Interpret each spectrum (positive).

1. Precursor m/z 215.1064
moz=105.0703 abundance=9 ann=C8H9+ loss of C6H6O2
moz=131.0856 abundance=13 ann=C10H11+ loss of C4H4O2
moz=145.1012 abundance=13 ann=C11H13+ loss of C3H2O2
moz=157.1011 abundance=11 ann=C12H13+ loss of C2H2O2
moz=159.0806 abundance=14 ann=C11H11O+ loss of C3H4O
moz=159.1167 abundance=24 ann=C12H15+ loss of C2O2
moz=169.1010 abundance=28 ann=C13H13+ loss of CH2O2
moz=172.0885 abundance=10 ann=C12H12O+•
moz=173.0959 abundance=16 ann=C12H13O+ loss of C2H2O
moz=173.1321 abundance=8
moz=187.1117 abundance=34 ann=C13H15O+ loss of CO
moz=197.0958 abundance=16 ann=C14H13O+ loss of H2O
moz=200.0833 abundance=7 ann=C13H12O2+•
moz=215.1066 abundance=100 ann=C14H15O2+ (precursor)
Assignment: Ion formula C14H15O2+; adduct and structure open. Estimated probability 1.00. Elutes at 8.0 min.

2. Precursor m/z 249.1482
moz=95.0860 abundance=4 ann=C7H11+ loss of C8H10O3
moz=107.0858 abundance=4 ann=C8H11+ loss of C7H10O3
moz=119.0858 abundance=5 ann=C9H11+ loss of C6H10O3
moz=133.1015 abundance=4
moz=161.1326 abundance=4 ann=C12H17+ loss of C3H4O3
moz=175.0753 abundance=88 ann=C11H11O2+ loss of C4H10O
moz=175.1478 abundance=3
moz=185.1326 abundance=5 ann=C14H17+ loss of CH2O2 + H2O
moz=189.1274 abundance=4 ann=C13H17O+ loss of C2H4O2
moz=203.1430 abundance=21 ann=C14H19O+ loss of CH2O2
moz=207.1378 abundance=6 ann=C13H19O2+ loss of C2H2O
moz=213.1274 abundance=5 ann=C15H17O+ loss of 2 H2O
moz=231.1377 abundance=24 ann=C15H19O2+ loss of H2O
moz=249.1481 abundance=100 ann=C15H21O3+ (precursor)
Assignment: C15H21O3+; most likely C15H20O3 as [M+H]+. No structure assigned. Estimated probability 0.99. Elutes at 8.0 min.

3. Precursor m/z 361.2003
moz=95.0859 abundance=11 ann=C7H11+
moz=107.0857 abundance=9 ann=C8H11+
moz=119.0863 abundance=8 ann=C9H11+
moz=183.1135 abundance=16
moz=231.1373 abundance=16
moz=248.8730 abundance=9
moz=255.1741 abundance=8 ann=C18H23O+ loss of C3H6O4
moz=297.1855 abundance=14 ann=C20H25O2+ loss of CH2O2 + H2O
moz=315.1590 abundance=10 ann=C19H23O4+ loss of C2H6O
moz=315.1961 abundance=13 ann=C20H27O3+ loss of CH2O2
moz=325.1799 abundance=10 ann=C21H25O3+ loss of 2 H2O
moz=343.1525 abundance=14
moz=343.1904 abundance=23 ann=C21H27O4+ loss of H2O
moz=361.2004 abundance=100 ann=C21H29O5+ (precursor)
Assignment: Ion formula C21H29O5+; adduct and structure open. Estimated probability 1.00. Elutes at 8.0 min.

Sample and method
Source given for the study: environmental samples
Acquired on: Q Exactive
Preparation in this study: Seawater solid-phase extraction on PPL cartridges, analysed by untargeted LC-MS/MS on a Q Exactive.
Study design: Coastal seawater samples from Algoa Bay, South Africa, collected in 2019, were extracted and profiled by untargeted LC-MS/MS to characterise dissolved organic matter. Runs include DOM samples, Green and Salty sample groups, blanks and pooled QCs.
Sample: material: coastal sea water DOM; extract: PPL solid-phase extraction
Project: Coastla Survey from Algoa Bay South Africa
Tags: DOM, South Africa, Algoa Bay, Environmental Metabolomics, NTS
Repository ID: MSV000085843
